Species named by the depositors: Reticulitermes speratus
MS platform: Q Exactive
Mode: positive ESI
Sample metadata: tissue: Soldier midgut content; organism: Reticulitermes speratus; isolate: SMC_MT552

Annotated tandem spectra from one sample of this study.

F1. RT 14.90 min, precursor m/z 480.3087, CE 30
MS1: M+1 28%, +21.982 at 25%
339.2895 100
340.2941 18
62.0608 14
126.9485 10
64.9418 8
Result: [M+H]+ of LPE 18:1, C23H46NO7P (rule-based lipid annotation). Double-bond position and branching are not determined.
Peak assignments: 62.0608 = C2H8NO+; 339.2895 = C21H39O3+

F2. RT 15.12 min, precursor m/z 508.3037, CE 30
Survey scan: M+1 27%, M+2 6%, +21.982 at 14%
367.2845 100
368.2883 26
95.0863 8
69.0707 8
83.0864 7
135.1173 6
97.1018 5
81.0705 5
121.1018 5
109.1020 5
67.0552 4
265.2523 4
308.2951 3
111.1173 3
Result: Ion formula C24H47NO8P+; adduct and structure open. Likely class: Glycerophospholipids. Confidence 1.00.
Peak assignments: 67.0552 = C5H7+; 69.0707 = C5H9+; 81.0705 = C6H9+; 83.0864 = C6H11+; 95.0863 = C7H11+; 97.1018 = C7H13+; 109.1020 = C8H13+; 121.1018 = C9H13+; 135.1173 = C10H15+; 367.2845 = C22H39O4+

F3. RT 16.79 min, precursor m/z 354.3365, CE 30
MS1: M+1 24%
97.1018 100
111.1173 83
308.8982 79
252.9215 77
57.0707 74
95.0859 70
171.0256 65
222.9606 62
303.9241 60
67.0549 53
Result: Ion formula C22H44NO2+; adduct and structure open. Confidence 0.99.
Peak assignments: 57.0707 = C4H9+; 67.0549 = C5H7+; 95.0859 = C7H11+; 97.1018 = C7H13+; 111.1173 = C8H15+

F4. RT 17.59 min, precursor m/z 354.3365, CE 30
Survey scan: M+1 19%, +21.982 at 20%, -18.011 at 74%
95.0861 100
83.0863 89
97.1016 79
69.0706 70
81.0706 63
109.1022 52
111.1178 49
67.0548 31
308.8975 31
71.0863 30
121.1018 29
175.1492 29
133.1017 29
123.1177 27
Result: Ion formula C22H44NO2+; adduct and structure open. Confidence 1.00.
Peak assignments: 67.0548 = C5H7+; 69.0706 = C5H9+; 71.0863 = C5H11+; 81.0706 = C6H9+; 83.0863 = C6H11+; 95.0861 = C7H11+; 97.1016 = C7H13+; 109.1022 = C8H13+; 111.1178 = C8H15+; 121.1018 = C9H13+; 123.1177 = C9H15+; 133.1017 = C10H13+; 175.1492 = C13H19+

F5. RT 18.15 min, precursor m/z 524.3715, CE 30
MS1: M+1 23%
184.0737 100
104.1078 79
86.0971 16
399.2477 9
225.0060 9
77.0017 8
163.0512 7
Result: [M+H]+ of LPC 18:0, C26H54NO7P (rule-based lipid annotation). Branching and the place of the chain on the backbone are not determined.
Peak assignments: 86.0971 = C5H12N+; 104.1078 = C5H14NO+; 184.0737 = C5H15NO4P+

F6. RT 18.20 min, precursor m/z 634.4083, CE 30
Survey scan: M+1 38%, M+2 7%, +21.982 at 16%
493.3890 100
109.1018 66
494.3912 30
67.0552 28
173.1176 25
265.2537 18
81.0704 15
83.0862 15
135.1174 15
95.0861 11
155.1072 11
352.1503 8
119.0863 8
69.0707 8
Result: Ion formula C32H61NO9P+; adduct and structure open. Likely class: Glycerophospholipids. Confidence 0.99.
Peak assignments: 67.0552 = C5H7+; 69.0707 = C5H9+; 81.0704 = C6H9+; 83.0862 = C6H11+; 95.0861 = C7H11+; 109.1018 = C8H13+; 119.0863 = C9H11+; 135.1174 = C10H15+; 155.1072 = C9H15O2+; 173.1176 = C9H17O3+; 265.2537 = C18H33O+; 493.3890 = C30H53O5+

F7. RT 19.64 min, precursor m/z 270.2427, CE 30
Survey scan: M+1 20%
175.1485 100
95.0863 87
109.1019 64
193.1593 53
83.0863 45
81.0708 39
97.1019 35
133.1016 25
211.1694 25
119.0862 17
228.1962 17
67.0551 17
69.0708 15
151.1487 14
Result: Ion formula C16H32NO2+; adduct and structure open. Confidence 0.90.
Peak assignments: 67.0551 = C5H7+; 69.0708 = C5H9+; 81.0708 = C6H9+; 83.0863 = C6H11+; 95.0863 = C7H11+; 97.1019 = C7H13+; 109.1019 = C8H13+; 119.0862 = C9H11+; 133.1016 = C10H13+; 151.1487 = C11H19+; 175.1485 = C13H19+ (C3H13NO2 lost); 193.1593 = C13H21O+ (C3H11NO lost); 211.1694 = C13H23O2+ (C3H9N lost); 228.1962 = C13H26NO2+ (C3H6 lost)

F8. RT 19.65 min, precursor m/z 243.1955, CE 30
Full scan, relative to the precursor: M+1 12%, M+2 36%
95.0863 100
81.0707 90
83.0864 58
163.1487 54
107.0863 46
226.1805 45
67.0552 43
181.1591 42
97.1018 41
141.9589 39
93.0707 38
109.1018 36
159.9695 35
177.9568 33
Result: Ion formula C14H27O3+; adduct and structure open. Confidence 0.99.
Peak assignments: 67.0552 = C5H7+; 81.0707 = C6H9+; 83.0864 = C6H11+; 93.0707 = C7H9+; 95.0863 = C7H11+; 97.1018 = C7H13+; 107.0863 = C8H11+; 109.1018 = C8H13+; 163.1487 = C12H19+ (C2H8O3 lost); 181.1591 = C12H21O+ (C2H6O2 lost)

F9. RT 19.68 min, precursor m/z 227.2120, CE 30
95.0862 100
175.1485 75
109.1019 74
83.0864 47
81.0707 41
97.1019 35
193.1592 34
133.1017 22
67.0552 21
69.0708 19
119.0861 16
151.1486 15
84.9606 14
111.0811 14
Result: Ion formula C13H27N2O+; adduct and structure open. Confidence 0.97.
Peak assignments: 67.0552 = C5H7+; 69.0708 = C5H9+; 81.0707 = C6H9+; 83.0864 = C6H11+; 95.0862 = C7H11+; 97.1019 = C7H13+; 109.1019 = C8H13+; 111.0811 = C7H11O+; 119.0861 = C9H11+; 151.1486 = C11H19+ (C2H8N2O lost)

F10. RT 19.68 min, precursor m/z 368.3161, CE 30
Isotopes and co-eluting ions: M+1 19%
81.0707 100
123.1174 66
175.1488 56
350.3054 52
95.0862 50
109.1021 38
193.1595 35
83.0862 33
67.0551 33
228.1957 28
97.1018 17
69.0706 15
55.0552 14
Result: Ion formula C22H42NO3+; adduct and structure open. Confidence 0.98.
Peak assignments: 55.0552 = C4H7+; 67.0551 = C5H7+; 69.0706 = C5H9+; 81.0707 = C6H9+; 83.0862 = C6H11+; 95.0862 = C7H11+; 97.1018 = C7H13+; 109.1021 = C8H13+; 123.1174 = C9H15+; 175.1488 = C13H19+; 193.1595 = C13H21O+; 228.1957 = C13H26NO2+

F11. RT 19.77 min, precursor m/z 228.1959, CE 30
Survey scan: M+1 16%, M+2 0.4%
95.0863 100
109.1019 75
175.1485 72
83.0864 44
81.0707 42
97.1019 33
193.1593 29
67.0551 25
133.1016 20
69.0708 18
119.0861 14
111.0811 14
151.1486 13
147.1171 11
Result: Ion formula C13H26NO2+; adduct and structure open. Likely class: Fatty Acyls. Confidence 1.00.
Peak assignments: 67.0551 = C5H7+; 69.0708 = C5H9+; 81.0707 = C6H9+; 83.0864 = C6H11+; 95.0863 = C7H11+; 97.1019 = C7H13+; 109.1019 = C8H13+; 111.0811 = C7H11O+; 119.0861 = C9H11+; 133.1016 = C10H13+ (C3H13NO2 lost); 147.1171 = C11H15+ (C2H11NO2 lost); 151.1486 = C11H19+ (C2H7NO2 lost); 175.1485 = C13H19+ (2 H2O + NH3 lost); 193.1593 = C13H21O+ (H2O + NH3 lost)

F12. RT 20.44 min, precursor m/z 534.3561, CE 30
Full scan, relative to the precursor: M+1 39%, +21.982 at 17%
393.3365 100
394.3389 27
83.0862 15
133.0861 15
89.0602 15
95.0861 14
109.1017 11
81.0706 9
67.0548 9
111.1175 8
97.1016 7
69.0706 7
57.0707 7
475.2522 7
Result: LPE 22:2, C27H52NO7P, [M+H]+; lysophosphatidylethanolamine by its class-specific fragments.
Peak assignments: 57.0707 = C4H9+; 67.0548 = C5H7+; 69.0706 = C5H9+; 81.0706 = C6H9+; 83.0862 = C6H11+; 95.0861 = C7H11+; 97.1016 = C7H13+; 109.1017 = C8H13+; 111.1175 = C8H15+; 393.3365 = C25H45O3+

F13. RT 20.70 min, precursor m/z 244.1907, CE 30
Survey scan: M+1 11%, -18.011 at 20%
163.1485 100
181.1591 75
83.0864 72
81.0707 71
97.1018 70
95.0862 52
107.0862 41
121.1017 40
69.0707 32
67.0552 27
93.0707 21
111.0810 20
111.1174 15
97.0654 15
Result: Likely formula C13H25NO3 ([M+H]+, ion C13H26NO3+). Likely class: Fatty Acyls. Confidence 0.91.
Chance of each structure for C13H25NO3 [M+H]+: 13-amino-13-oxotridecanoic acid, NC(=O)CCCCCCCCCCCC(=O)O (in silico), p=0.13; none of these, p=0.87
Peak assignments: 67.0552 = C5H7+; 69.0707 = C5H9+; 81.0707 = C6H9+; 83.0864 = C6H11+; 93.0707 = C7H9+; 95.0862 = C7H11+; 97.0654 = C6H9O+; 97.1018 = C7H13+; 107.0862 = C8H11+; 111.0810 = C7H11O+; 111.1174 = C8H15+; 121.1017 = C9H13+; 163.1485 = C12H19+ (CH7NO3 lost); 181.1591 = C12H21O+ (CH5NO2 lost)

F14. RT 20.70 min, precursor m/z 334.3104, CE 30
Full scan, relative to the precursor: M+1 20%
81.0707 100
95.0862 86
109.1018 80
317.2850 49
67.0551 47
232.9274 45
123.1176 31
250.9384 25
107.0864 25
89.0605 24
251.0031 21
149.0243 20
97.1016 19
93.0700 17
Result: Ion formula C22H40NO+; adduct and structure open. Confidence 0.95.
Peak assignments: 67.0551 = C5H7+; 81.0707 = C6H9+; 93.0700 = C7H9+; 95.0862 = C7H11+; 97.1016 = C7H13+; 107.0864 = C8H11+; 109.1018 = C8H13+; 123.1176 = C9H15+; 317.2850 = C22H37O+ (NH3 lost)

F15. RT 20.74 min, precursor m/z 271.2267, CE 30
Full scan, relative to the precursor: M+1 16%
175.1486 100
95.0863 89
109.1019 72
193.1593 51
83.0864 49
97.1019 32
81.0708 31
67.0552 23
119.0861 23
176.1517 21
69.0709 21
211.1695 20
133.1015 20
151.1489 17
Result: Ion formula C16H31O3+; adduct and structure open. Confidence 0.92.
Peak assignments: 67.0552 = C5H7+; 69.0709 = C5H9+; 81.0708 = C6H9+; 83.0864 = C6H11+; 95.0863 = C7H11+; 97.1019 = C7H13+; 109.1019 = C8H13+; 119.0861 = C9H11+; 133.1015 = C10H13+; 151.1489 = C11H19+; 175.1486 = C13H19+ (C3H12O3 lost); 193.1593 = C13H21O+ (C3H10O2 lost); 211.1695 = C13H23O2+ (C3H8O lost)

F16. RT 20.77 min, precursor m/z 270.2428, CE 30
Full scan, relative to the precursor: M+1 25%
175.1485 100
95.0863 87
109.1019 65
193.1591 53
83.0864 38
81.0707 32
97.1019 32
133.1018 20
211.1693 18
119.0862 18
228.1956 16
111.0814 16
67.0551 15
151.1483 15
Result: Ion formula C16H32NO2+; adduct and structure open. Confidence 0.90.
Peak assignments: 67.0551 = C5H7+; 81.0707 = C6H9+; 83.0864 = C6H11+; 95.0863 = C7H11+; 97.1019 = C7H13+; 109.1019 = C8H13+; 111.0814 = C7H11O+; 119.0862 = C9H11+; 133.1018 = C10H13+; 151.1483 = C11H19+; 175.1485 = C13H19+ (C3H13NO2 lost); 193.1591 = C13H21O+ (C3H11NO lost); 211.1693 = C13H23O2+ (C3H9N lost); 228.1956 = C13H26NO2+ (C3H6 lost)

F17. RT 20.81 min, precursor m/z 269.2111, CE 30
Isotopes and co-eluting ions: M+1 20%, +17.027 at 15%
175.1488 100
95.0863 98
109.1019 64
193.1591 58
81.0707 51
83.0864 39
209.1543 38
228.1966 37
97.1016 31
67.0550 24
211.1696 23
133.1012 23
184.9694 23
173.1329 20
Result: Best ion formula, uncertain: C16H29O3+. Confidence 0.71.
Peak assignments: 67.0550 = C5H7+; 81.0707 = C6H9+; 83.0864 = C6H11+; 95.0863 = C7H11+; 97.1016 = C7H13+; 109.1019 = C8H13+; 133.1012 = C10H13+; 173.1329 = C13H17+ (C3H12O3 lost); 175.1488 = C13H19+ (C3H10O3 lost); 193.1591 = C13H21O+ (C3H8O2 lost); 209.1543 = C13H21O2+ (C3H8O lost); 211.1696 = C13H23O2+ (C3H6O lost)

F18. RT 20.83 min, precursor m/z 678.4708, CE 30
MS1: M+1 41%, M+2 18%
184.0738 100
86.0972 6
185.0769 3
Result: Ion formula C35H69NO9P+; adduct and structure open. Confidence 0.98.
Peak assignments: 86.0972 = C5H12N+; 184.0738 = C5H15NO4P+

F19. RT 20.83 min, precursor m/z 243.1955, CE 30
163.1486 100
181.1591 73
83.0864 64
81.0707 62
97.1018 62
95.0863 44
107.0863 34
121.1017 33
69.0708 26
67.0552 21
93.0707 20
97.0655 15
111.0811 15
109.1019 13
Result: Ion formula C14H27O3+; adduct and structure open. Confidence 0.99.
Peak assignments: 67.0552 = C5H7+; 69.0708 = C5H9+; 81.0707 = C6H9+; 83.0864 = C6H11+; 93.0707 = C7H9+; 95.0863 = C7H11+; 97.0655 = C6H9O+; 97.1018 = C7H13+; 107.0863 = C8H11+; 109.1019 = C8H13+; 111.0811 = C7H11O+; 121.1017 = C9H13+; 163.1486 = C12H19+ (C2H8O3 lost); 181.1591 = C12H21O+ (C2H6O2 lost)

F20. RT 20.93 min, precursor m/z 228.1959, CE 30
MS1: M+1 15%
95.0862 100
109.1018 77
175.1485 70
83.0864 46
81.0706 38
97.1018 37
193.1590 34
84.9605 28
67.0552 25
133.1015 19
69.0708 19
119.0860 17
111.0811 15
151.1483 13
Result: Ion formula C13H26NO2+; adduct and structure open. Likely class: Fatty Acyls. Confidence 1.00.
Peak assignments: 67.0552 = C5H7+; 69.0708 = C5H9+; 81.0706 = C6H9+; 83.0864 = C6H11+; 95.0862 = C7H11+; 97.1018 = C7H13+; 109.1018 = C8H13+; 111.0811 = C7H11O+; 119.0860 = C9H11+; 133.1015 = C10H13+ (C3H13NO2 lost); 151.1483 = C11H19+ (C2H7NO2 lost); 175.1485 = C13H19+ (2 H2O + NH3 lost); 193.1590 = C13H21O+ (H2O + NH3 lost)

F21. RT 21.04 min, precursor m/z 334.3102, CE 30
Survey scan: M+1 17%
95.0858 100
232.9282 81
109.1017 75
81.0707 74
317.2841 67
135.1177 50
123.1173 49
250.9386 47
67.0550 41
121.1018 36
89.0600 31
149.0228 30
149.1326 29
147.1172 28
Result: Ion formula C22H40NO+; adduct and structure open. Confidence 0.95.
Peak assignments: 67.0550 = C5H7+; 81.0707 = C6H9+; 95.0858 = C7H11+; 109.1017 = C8H13+; 121.1018 = C9H13+; 123.1173 = C9H15+; 135.1177 = C10H15+; 147.1172 = C11H15+; 149.1326 = C11H17+; 317.2841 = C22H37O+ (NH3 lost)

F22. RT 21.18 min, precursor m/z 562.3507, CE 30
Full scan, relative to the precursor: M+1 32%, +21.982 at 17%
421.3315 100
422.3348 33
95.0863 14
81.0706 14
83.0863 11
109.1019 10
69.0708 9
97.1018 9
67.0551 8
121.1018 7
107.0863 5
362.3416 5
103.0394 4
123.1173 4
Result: Ion formula C28H53NO8P+; adduct and structure open. Likely class: Glycerophospholipids. Confidence 0.98.
Peak assignments: 67.0551 = C5H7+; 69.0708 = C5H9+; 81.0706 = C6H9+; 83.0863 = C6H11+; 95.0863 = C7H11+; 97.1018 = C7H13+; 103.0394 = C4H7O3+; 107.0863 = C8H11+; 109.1019 = C8H13+; 121.1018 = C9H13+; 123.1173 = C9H15+; 421.3315 = C26H45O4+

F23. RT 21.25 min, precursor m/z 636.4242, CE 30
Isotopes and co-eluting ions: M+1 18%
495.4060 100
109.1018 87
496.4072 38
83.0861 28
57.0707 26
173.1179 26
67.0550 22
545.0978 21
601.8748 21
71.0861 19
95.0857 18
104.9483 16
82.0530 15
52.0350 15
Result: Ion formula C32H63NO9P+; adduct and structure open. Confidence 0.98.
Peak assignments: 57.0707 = C4H9+; 67.0550 = C5H7+; 71.0861 = C5H11+; 83.0861 = C6H11+; 95.0857 = C7H11+; 109.1018 = C8H13+; 173.1179 = C9H17O3+; 495.4060 = C30H55O5+

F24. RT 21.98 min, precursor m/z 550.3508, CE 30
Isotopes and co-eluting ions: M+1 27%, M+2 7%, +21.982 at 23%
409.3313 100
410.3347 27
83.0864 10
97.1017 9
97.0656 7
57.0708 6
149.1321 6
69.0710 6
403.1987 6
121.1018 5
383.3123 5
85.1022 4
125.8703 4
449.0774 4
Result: Ion formula C27H53NO8P+; adduct and structure open. Likely class: Glycerophospholipids. Confidence 0.96.
Peak assignments: 57.0708 = C4H9+; 69.0710 = C5H9+; 83.0864 = C6H11+; 85.1022 = C6H13+; 97.0656 = C6H9O+; 97.1017 = C7H13+; 121.1018 = C9H13+; 149.1321 = C11H17+; 409.3313 = C25H45O4+

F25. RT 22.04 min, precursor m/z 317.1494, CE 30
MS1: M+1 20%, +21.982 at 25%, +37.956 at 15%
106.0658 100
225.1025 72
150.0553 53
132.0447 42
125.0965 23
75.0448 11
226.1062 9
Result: Likely formula C17H20N2O4 ([M+H]+, ion C17H21N2O4+). Confidence 0.73.
Chance of each structure for C17H20N2O4 [M+H]+: Nc1ccc(Cc2ccc(NC(=O)OCC(O)CO)cc2)cc1 (in silico), p=0.18; none of these, p=0.82
Peak assignments: 75.0448 = C3H7O2+; 106.0658 = C7H8N+; 125.0965 = C8H13O+; 132.0447 = C8H6NO+; 150.0553 = C8H8NO2+; 225.1025 = C14H13N2O+ (C3H8O3 lost)

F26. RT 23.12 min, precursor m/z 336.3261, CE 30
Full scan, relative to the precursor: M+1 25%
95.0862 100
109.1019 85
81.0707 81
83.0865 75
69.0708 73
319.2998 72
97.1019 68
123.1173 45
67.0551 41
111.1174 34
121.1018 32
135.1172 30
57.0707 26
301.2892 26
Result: Likely formula C22H41NO ([M+H]+, ion C22H42NO+). Confidence 0.93.
Peak assignments: 57.0707 = C4H9+; 67.0551 = C5H7+; 69.0708 = C5H9+; 81.0707 = C6H9+; 83.0865 = C6H11+; 95.0862 = C7H11+; 97.1019 = C7H13+; 109.1019 = C8H13+; 111.1174 = C8H15+; 121.1018 = C9H13+; 123.1173 = C9H15+; 135.1172 = C10H15+; 301.2892 = C22H37+ (H2O + NH3 lost); 319.2998 = C22H39O+ (NH3 lost)

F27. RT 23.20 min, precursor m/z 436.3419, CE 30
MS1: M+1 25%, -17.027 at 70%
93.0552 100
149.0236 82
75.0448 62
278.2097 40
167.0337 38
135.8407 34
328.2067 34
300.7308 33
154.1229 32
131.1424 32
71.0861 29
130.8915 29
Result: Ion formula C26H46NO4+; adduct and structure open. Confidence 0.90.
Peak assignments: 71.0861 = C5H11+; 75.0448 = C3H7O2+; 93.0552 = C3H9O3+; 149.0236 = C8H5O3+; 154.1229 = C9H16NO+; 167.0337 = C8H7O4+

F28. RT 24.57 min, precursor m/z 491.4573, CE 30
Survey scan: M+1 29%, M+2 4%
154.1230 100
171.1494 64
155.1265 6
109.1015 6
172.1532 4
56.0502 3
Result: Ion formula C31H59N2O2+; adduct and structure open. Confidence 0.98.
Peak assignments: 109.1015 = C8H13+; 154.1230 = C9H16NO+; 171.1494 = C9H19N2O+

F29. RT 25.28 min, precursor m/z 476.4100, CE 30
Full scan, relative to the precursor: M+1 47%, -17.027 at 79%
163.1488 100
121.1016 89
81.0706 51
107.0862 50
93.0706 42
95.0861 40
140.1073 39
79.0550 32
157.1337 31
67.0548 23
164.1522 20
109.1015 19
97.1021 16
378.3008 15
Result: Best ion formula, uncertain: C30H54NO3+. Confidence 0.71.
Peak assignments: 67.0548 = C5H7+; 79.0550 = C6H7+; 81.0706 = C6H9+; 93.0706 = C7H9+; 95.0861 = C7H11+; 97.1021 = C7H13+; 107.0862 = C8H11+; 109.1015 = C8H13+; 121.1016 = C9H13+; 140.1073 = C8H14NO+; 163.1488 = C12H19+; 378.3008 = C23H40NO3+ (C7H14 lost)

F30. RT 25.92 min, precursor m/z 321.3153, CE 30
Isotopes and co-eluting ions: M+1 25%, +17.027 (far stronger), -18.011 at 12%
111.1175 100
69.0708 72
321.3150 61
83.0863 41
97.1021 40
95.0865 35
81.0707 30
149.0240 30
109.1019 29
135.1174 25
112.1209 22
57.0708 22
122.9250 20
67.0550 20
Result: Ion formula C22H41O+; adduct and structure open. Possibly formed in the source. Confidence 0.99.
Peak assignments: 57.0708 = C4H9+; 67.0550 = C5H7+; 69.0708 = C5H9+; 81.0707 = C6H9+; 83.0863 = C6H11+; 95.0865 = C7H11+; 97.1021 = C7H13+; 109.1019 = C8H13+; 111.1175 = C8H15+; 135.1174 = C10H15+; 321.3150 = C22H41O+ (precursor)

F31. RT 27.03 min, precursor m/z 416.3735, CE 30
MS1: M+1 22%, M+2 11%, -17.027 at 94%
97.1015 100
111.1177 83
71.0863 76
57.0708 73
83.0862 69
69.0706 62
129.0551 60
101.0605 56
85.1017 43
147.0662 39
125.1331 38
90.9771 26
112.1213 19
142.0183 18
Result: Likely formula C24H46O4 ([M+NH4]+, ion C24H50NO4+). Likely class: Fatty Acyls. Confidence 0.90.
Chance of each structure for C24H46O4 [M+NH4]+: bis(7-methyloctyl) hexanedioate, CC(C)CCCCCCOC(=O)CCCCC(=O)OCCCCCCC(C)C, p=0.06; 6-(2,15-dimethylhexadecan-8-yloxy)-6-oxohexanoic acid, CC(C)CCCCCCC(CCCCCC(C)C)OC(=O)CCCCC(=O)O, p=0.05; none of these, p=0.89
Peak assignments: 57.0708 = C4H9+; 69.0706 = C5H9+; 71.0863 = C5H11+; 83.0862 = C6H11+; 85.1017 = C6H13+; 97.1015 = C7H13+; 101.0605 = C5H9O2+; 111.1177 = C8H15+; 125.1331 = C9H17+; 129.0551 = C6H9O3+; 147.0662 = C6H11O4+

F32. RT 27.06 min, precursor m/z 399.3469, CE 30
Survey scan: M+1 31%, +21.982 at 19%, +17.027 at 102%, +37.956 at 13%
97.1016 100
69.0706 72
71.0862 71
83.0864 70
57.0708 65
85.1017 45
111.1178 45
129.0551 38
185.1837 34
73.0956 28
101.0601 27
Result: Ion formula C24H47O4+; adduct and structure open. Confidence 0.99.
Chance of each structure for C24H46O4 [M+H]+: 20-acetyloxyicosyl acetate, CC(=O)OCCCCCCCCCCCCCCCCCCCCOC(C)=O, p=0.06; 2-acetyloxyicosyl acetate, CCCCCCCCCCCCCCCCCCC(COC(C)=O)OC(C)=O, p=0.05; none of these, p=0.89
Peak assignments: 57.0708 = C4H9+; 69.0706 = C5H9+; 71.0862 = C5H11+; 83.0864 = C6H11+; 85.1017 = C6H13+; 97.1016 = C7H13+; 101.0601 = C5H9O2+; 111.1178 = C8H15+; 129.0551 = C6H9O3+

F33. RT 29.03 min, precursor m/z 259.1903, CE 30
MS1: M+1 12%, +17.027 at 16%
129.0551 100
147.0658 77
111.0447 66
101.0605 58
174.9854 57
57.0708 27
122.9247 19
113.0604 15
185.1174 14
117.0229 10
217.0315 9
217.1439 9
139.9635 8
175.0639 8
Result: Level 3: C14H26O4 | [M+H]+ | dibutyladipate or isomer | CCCCOC(=O)CCCCC(=O)OCCCC.
Peak assignments: 57.0708 = C4H9+; 101.0605 = C5H9O2+; 111.0447 = C6H7O2+; 129.0551 = C6H9O3+; 147.0658 = C6H11O4+; 185.1174 = C10H17O3+ (C4H10O lost)
